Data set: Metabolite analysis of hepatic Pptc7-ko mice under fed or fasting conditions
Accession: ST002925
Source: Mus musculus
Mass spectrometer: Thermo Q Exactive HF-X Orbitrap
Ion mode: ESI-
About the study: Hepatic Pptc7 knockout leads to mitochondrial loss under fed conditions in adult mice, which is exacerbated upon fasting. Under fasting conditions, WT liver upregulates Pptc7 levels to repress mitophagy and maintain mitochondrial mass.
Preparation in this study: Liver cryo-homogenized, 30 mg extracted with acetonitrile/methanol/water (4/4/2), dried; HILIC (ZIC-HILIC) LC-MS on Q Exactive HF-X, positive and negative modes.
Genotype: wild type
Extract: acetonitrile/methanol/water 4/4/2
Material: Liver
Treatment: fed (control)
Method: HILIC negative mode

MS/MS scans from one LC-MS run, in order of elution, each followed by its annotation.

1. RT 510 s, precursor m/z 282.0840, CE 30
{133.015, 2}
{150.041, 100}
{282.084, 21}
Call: Ion C10H12N5O5-, likely [M-H]- of C10H13N5O5; structure open. Confidence 0.94.
Ranked candidates for C10H13N5O5 [M-H]-: Guanosine, Nc1nc2c(ncn2C2OC(CO)C(O)C2O)c(=O)[nH]1 (34%); Crotonoside, Nc1nc(O)nc2c1ncn2C1OC(CO)C(O)C1O (11%); Nc1[nH]c(=O)nc2c1ncn2C1(O)C(O)COC1CO (5%); Nc1nc2c(ncn2CC2OC(O)C(O)C2O)c(=O)[nH]1 (4%); other (46%)
Annotated peaks: 282.084 C10H12N5O5- precursor; 150.041 C5H4N5O-

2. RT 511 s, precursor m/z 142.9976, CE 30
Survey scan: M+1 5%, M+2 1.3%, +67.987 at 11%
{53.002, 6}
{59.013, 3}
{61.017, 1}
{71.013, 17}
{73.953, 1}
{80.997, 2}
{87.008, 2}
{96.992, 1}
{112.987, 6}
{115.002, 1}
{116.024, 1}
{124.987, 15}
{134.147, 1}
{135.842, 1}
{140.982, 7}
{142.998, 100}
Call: Ion formula C5H3O5-; adduct and structure open. Confidence 1.00.
Annotated peaks: 142.998 C5H3O5- precursor; 115.002 C4H3O4- (loss of CO); 112.987 C4HO4- (loss of CH2O); 96.992 C4HO3- (loss of CH2O2); 87.008 C3H3O3- (loss of C2O2); 80.997 C4HO2- (loss of CH2O3); 71.013 C3H3O2- (loss of C2O3); 59.013 C2H3O2- (loss of C3O3); 53.002 C3HO- (loss of C2H2O4)

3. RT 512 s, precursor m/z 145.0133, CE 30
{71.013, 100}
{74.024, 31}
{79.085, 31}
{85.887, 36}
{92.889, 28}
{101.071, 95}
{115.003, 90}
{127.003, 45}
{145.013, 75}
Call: Ion formula C5H5O5-; adduct and structure open. Confidence 0.91.
Annotated peaks: 145.013 C5H5O5- precursor; 127.003 C5H3O4- (loss of H2O); 115.003 C4H3O4- (loss of CH2O); 71.013 C3H3O2- (loss of C2H2O3)

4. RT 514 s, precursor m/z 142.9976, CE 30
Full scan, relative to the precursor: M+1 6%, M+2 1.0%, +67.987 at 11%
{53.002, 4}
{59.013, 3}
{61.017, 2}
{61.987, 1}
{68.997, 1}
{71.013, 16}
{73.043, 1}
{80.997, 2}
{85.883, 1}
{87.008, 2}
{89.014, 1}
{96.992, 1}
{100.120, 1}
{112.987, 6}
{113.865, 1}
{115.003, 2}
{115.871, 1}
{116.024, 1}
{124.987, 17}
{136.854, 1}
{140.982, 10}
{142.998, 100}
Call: Ion formula C5H3O5-; adduct and structure open. Confidence 1.00.
Annotated peaks: 142.998 C5H3O5- precursor; 115.003 C4H3O4- (loss of CO); 112.987 C4HO4- (loss of CH2O); 96.992 C4HO3- (loss of CH2O2); 87.008 C3H3O3- (loss of C2O2); 80.997 C4HO2- (loss of CH2O3); 71.013 C3H3O2- (loss of C2O3); 68.997 C3HO2- (loss of C2H2O3); 59.013 C2H3O2- (loss of C3O3); 53.002 C3HO- (loss of C2H2O4)

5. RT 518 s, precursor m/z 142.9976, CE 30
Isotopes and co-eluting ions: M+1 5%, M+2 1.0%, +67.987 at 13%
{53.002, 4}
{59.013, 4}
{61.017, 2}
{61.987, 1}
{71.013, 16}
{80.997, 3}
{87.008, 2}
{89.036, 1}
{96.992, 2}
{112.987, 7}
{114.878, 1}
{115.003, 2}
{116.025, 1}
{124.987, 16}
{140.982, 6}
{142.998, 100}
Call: Ion formula C5H3O5-; adduct and structure open. Confidence 1.00.
Annotated peaks: 142.998 C5H3O5- precursor; 115.003 C4H3O4- (loss of CO); 112.987 C4HO4- (loss of CH2O); 96.992 C4HO3- (loss of CH2O2); 87.008 C3H3O3- (loss of C2O2); 80.997 C4HO2- (loss of CH2O3); 71.013 C3H3O2- (loss of C2O3); 59.013 C2H3O2- (loss of C3O3); 53.002 C3HO- (loss of C2H2O4)

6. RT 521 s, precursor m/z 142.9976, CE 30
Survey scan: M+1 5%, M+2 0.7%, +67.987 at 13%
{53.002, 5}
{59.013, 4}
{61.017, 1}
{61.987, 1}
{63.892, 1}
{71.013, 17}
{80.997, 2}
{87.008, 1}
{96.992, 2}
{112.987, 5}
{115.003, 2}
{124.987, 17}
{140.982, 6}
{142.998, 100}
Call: Ion formula C5H3O5-; adduct and structure open. Confidence 1.00.
Annotated peaks: 142.998 C5H3O5- precursor; 115.003 C4H3O4- (loss of CO); 112.987 C4HO4- (loss of CH2O); 96.992 C4HO3- (loss of CH2O2); 87.008 C3H3O3- (loss of C2O2); 80.997 C4HO2- (loss of CH2O3); 71.013 C3H3O2- (loss of C2O3); 59.013 C2H3O2- (loss of C3O3); 53.002 C3HO- (loss of C2H2O4)

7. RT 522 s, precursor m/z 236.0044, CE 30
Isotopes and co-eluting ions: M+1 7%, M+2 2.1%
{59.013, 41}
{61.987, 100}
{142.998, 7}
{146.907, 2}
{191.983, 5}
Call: The ion is best explained as C6H6NO9-.
Annotated peaks: 142.998 C5H3O5- (loss of CH3NO4); 59.013 C2H3O2-

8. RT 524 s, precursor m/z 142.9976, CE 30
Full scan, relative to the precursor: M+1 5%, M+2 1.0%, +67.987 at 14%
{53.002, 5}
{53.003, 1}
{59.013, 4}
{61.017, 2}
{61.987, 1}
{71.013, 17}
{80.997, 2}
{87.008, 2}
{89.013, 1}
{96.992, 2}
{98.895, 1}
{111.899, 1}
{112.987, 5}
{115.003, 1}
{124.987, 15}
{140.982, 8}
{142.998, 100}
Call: Ion formula C5H3O5-; adduct and structure open. Confidence 1.00.
Annotated peaks: 142.998 C5H3O5- precursor; 115.003 C4H3O4- (loss of CO); 112.987 C4HO4- (loss of CH2O); 96.992 C4HO3- (loss of CH2O2); 87.008 C3H3O3- (loss of C2O2); 80.997 C4HO2- (loss of CH2O3); 71.013 C3H3O2- (loss of C2O3); 59.013 C2H3O2- (loss of C3O3); 53.003 C3HO- (loss of C2H2O4); 53.002 C3HO- (loss of C2H2O4)

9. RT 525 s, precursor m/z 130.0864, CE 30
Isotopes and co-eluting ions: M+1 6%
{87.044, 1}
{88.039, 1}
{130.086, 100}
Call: Ion formula C6H12NO2-; adduct and structure open. Confidence 1.00.
Annotated peaks: 130.086 C6H12NO2- precursor; 88.039 C3H6NO2- (loss of C3H6); 87.044 C4H7O2- (loss of C2H5N)

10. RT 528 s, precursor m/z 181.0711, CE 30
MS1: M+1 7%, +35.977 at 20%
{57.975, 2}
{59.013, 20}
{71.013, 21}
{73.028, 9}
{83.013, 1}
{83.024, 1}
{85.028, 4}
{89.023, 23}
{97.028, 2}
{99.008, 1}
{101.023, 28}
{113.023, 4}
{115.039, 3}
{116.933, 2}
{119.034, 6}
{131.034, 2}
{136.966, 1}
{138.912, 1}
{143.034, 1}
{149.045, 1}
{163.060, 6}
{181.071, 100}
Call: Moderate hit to Mannitol, OCC(O)C(O)C(O)C(O)CO; C6H14O6 as [M-H]-. The formula is firmer than the structure.
Annotated peaks: 181.071 C6H13O6- precursor; 163.060 C6H11O5- (loss of H2O); 149.045 C5H9O5- (loss of CH4O); 131.034 C5H7O4- (loss of CH6O2); 119.034 C4H7O4- (loss of C2H6O2); 115.039 C5H7O3- (loss of CH6O3); 113.023 C5H5O3- (loss of CH8O3); 101.023 C4H5O3- (loss of C2H8O3); 97.028 C5H5O2- (loss of CH8O4); 89.023 C3H5O3- (loss of C3H8O3); 85.028 C4H5O2- (loss of C2H8O4); 83.013 C4H3O2- (loss of C2H10O4); 73.028 C3H5O2-; 71.013 C3H3O2-; 59.013 C2H3O2-

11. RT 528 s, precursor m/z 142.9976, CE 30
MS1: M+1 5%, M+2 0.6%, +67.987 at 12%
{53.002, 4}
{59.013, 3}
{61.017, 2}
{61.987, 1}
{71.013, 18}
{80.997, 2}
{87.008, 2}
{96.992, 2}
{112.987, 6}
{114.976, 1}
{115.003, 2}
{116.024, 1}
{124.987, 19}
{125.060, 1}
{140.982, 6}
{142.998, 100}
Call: Ion formula C5H3O5-; adduct and structure open. Confidence 1.00.
Annotated peaks: 142.998 C5H3O5- precursor; 115.003 C4H3O4- (loss of CO); 112.987 C4HO4- (loss of CH2O); 96.992 C4HO3- (loss of CH2O2); 87.008 C3H3O3- (loss of C2O2); 80.997 C4HO2- (loss of CH2O3); 71.013 C3H3O2- (loss of C2O3); 59.013 C2H3O2- (loss of C3O3); 53.002 C3HO- (loss of C2H2O4)

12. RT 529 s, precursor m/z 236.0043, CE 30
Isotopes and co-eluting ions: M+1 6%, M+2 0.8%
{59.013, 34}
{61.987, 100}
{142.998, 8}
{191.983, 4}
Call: Level 4: C6H6NO9-.
Annotated peaks: 142.998 C5H3O5- (loss of CH3NO4); 59.013 C2H3O2-

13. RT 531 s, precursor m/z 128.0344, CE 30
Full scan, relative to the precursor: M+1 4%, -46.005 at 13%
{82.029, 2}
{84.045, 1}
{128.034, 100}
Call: Ion formula C5H6NO3-; adduct and structure open. Likely class: Carboxylic acids and derivatives. Confidence 1.00.
Annotated peaks: 128.034 C5H6NO3- precursor; 84.045 C4H6NO- (loss of CO2); 82.029 C4H4NO- (loss of CH2O2)

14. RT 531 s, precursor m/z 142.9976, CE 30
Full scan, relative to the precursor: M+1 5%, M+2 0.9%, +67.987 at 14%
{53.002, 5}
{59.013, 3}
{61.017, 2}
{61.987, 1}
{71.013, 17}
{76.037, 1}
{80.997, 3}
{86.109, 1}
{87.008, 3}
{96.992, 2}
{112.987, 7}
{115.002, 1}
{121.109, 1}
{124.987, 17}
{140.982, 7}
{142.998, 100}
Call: Ion formula C5H3O5-; adduct and structure open. Confidence 1.00.
Annotated peaks: 142.998 C5H3O5- precursor; 115.002 C4H3O4- (loss of CO); 112.987 C4HO4- (loss of CH2O); 96.992 C4HO3- (loss of CH2O2); 87.008 C3H3O3- (loss of C2O2); 80.997 C4HO2- (loss of CH2O3); 71.013 C3H3O2- (loss of C2O3); 59.013 C2H3O2- (loss of C3O3); 53.002 C3HO- (loss of C2H2O4)

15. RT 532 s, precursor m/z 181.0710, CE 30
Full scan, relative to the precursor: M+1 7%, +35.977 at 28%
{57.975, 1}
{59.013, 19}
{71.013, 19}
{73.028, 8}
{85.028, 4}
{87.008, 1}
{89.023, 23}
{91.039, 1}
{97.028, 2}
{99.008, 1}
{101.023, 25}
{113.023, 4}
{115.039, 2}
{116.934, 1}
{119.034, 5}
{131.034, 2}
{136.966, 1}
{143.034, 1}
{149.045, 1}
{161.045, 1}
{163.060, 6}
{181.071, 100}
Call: Formula C6H14O6, ion [M-H]-. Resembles Mannitol (OCC(O)C(O)C(O)C(O)CO) but not peak for peak; possibly an isomer.
Annotated peaks: 181.071 C6H13O6- precursor; 163.060 C6H11O5- (loss of H2O); 149.045 C5H9O5- (loss of CH4O); 131.034 C5H7O4- (loss of CH6O2); 119.034 C4H7O4- (loss of C2H6O2); 115.039 C5H7O3- (loss of CH6O3); 113.023 C5H5O3- (loss of CH8O3); 101.023 C4H5O3- (loss of C2H8O3); 97.028 C5H5O2- (loss of CH8O4); 89.023 C3H5O3- (loss of C3H8O3); 87.008 C3H3O3- (loss of C3H10O3); 85.028 C4H5O2- (loss of C2H8O4); 73.028 C3H5O2-; 71.013 C3H3O2-; 59.013 C2H3O2-

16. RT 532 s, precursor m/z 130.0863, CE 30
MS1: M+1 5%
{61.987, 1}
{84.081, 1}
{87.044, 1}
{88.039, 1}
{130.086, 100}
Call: Ion formula C6H12NO2-; adduct and structure open. Confidence 0.92.
Annotated peaks: 130.086 C6H12NO2- precursor; 88.039 C3H6NO2- (loss of C3H6); 87.044 C4H7O2- (loss of C2H5N); 84.081 C5H10N- (loss of CH2O2)

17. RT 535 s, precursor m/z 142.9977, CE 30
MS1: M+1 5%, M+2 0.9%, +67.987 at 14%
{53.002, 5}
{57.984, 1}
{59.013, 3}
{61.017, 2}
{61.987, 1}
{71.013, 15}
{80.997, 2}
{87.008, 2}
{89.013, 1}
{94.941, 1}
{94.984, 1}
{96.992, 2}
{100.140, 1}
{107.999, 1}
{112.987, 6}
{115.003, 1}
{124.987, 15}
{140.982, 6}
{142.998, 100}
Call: Ion formula C5H3O5-; adduct and structure open. Confidence 1.00.
Annotated peaks: 142.998 C5H3O5- precursor; 115.003 C4H3O4- (loss of CO); 112.987 C4HO4- (loss of CH2O); 96.992 C4HO3- (loss of CH2O2); 87.008 C3H3O3- (loss of C2O2); 80.997 C4HO2- (loss of CH2O3); 71.013 C3H3O2- (loss of C2O3); 59.013 C2H3O2- (loss of C3O3); 53.002 C3HO- (loss of C2H2O4)

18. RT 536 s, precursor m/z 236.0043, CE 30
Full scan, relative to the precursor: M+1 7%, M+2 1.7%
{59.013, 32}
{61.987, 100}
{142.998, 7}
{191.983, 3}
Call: Level 4: C6H6NO9-.
Annotated peaks: 142.998 C5H3O5- (loss of CH3NO4); 59.013 C2H3O2-

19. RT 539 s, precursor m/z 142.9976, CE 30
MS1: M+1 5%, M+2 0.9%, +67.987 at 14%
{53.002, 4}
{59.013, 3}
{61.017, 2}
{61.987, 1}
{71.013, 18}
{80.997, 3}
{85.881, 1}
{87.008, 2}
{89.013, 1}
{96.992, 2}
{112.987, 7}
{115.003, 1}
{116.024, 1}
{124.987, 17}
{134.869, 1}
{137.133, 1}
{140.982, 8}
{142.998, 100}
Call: Ion formula C5H3O5-; adduct and structure open. Confidence 1.00.
Annotated peaks: 142.998 C5H3O5- precursor; 115.003 C4H3O4- (loss of CO); 112.987 C4HO4- (loss of CH2O); 96.992 C4HO3- (loss of CH2O2); 87.008 C3H3O3- (loss of C2O2); 80.997 C4HO2- (loss of CH2O3); 71.013 C3H3O2- (loss of C2O3); 59.013 C2H3O2- (loss of C3O3); 53.002 C3HO- (loss of C2H2O4)

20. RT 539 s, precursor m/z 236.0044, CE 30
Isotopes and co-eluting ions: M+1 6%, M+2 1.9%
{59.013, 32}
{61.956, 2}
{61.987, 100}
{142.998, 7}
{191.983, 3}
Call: Level 4: C6H6NO9-.
Annotated peaks: 142.998 C5H3O5- (loss of CH3NO4); 59.013 C2H3O2-

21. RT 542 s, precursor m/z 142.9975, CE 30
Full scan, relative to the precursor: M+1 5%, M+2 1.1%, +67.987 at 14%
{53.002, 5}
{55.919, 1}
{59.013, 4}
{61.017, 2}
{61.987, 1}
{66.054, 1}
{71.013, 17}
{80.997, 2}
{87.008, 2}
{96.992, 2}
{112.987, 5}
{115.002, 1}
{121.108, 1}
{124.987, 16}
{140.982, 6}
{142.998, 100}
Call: Ion formula C5H3O5-; adduct and structure open. Confidence 1.00.
Annotated peaks: 142.998 C5H3O5- precursor; 115.002 C4H3O4- (loss of CO); 112.987 C4HO4- (loss of CH2O); 96.992 C4HO3- (loss of CH2O2); 87.008 C3H3O3- (loss of C2O2); 80.997 C4HO2- (loss of CH2O3); 71.013 C3H3O2- (loss of C2O3); 59.013 C2H3O2- (loss of C3O3); 53.002 C3HO- (loss of C2H2O4)

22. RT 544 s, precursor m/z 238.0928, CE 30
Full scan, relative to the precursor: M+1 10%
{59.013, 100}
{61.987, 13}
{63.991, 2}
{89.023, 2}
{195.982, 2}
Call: Ion formula C8H16NO7-; adduct and structure open. Confidence 0.99.
Annotated peaks: 59.013 C2H3O2-

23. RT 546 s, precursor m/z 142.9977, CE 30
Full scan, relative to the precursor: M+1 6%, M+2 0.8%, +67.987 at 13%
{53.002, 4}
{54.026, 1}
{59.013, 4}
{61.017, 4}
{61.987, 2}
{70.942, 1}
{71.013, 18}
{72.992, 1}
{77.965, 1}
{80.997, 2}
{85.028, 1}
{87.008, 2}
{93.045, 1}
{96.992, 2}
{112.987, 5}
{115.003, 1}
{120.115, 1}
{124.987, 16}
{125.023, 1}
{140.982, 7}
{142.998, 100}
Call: Ion formula C5H3O5-; adduct and structure open. Confidence 1.00.
Annotated peaks: 142.998 C5H3O5- precursor; 115.003 C4H3O4- (loss of CO); 112.987 C4HO4- (loss of CH2O); 96.992 C4HO3- (loss of CH2O2); 87.008 C3H3O3- (loss of C2O2); 80.997 C4HO2- (loss of CH2O3); 72.992 C2HO3- (loss of C3H2O2); 71.013 C3H3O2- (loss of C2O3); 59.013 C2H3O2- (loss of C3O3); 53.002 C3HO- (loss of C2H2O4)

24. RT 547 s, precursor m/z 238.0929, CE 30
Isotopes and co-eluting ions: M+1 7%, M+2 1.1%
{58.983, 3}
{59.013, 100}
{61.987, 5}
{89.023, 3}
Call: Ion formula C8H16NO7-; adduct and structure open. Confidence 0.99.
Annotated peaks: 59.013 C2H3O2-

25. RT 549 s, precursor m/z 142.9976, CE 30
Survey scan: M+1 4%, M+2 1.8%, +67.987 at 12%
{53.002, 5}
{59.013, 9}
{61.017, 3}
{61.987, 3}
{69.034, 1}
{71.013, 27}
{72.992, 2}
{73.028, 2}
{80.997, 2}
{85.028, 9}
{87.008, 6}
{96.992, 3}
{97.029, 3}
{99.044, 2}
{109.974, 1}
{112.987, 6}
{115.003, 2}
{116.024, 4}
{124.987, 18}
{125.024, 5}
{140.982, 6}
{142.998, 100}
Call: Ion formula C5H3O5-; adduct and structure open. Confidence 0.99.
Annotated peaks: 142.998 C5H3O5- precursor; 115.003 C4H3O4- (loss of CO); 112.987 C4HO4- (loss of CH2O); 96.992 C4HO3- (loss of CH2O2); 87.008 C3H3O3- (loss of C2O2); 80.997 C4HO2- (loss of CH2O3); 72.992 C2HO3- (loss of C3H2O2); 71.013 C3H3O2- (loss of C2O3); 59.013 C2H3O2- (loss of C3O3); 53.002 C3HO- (loss of C2H2O4)
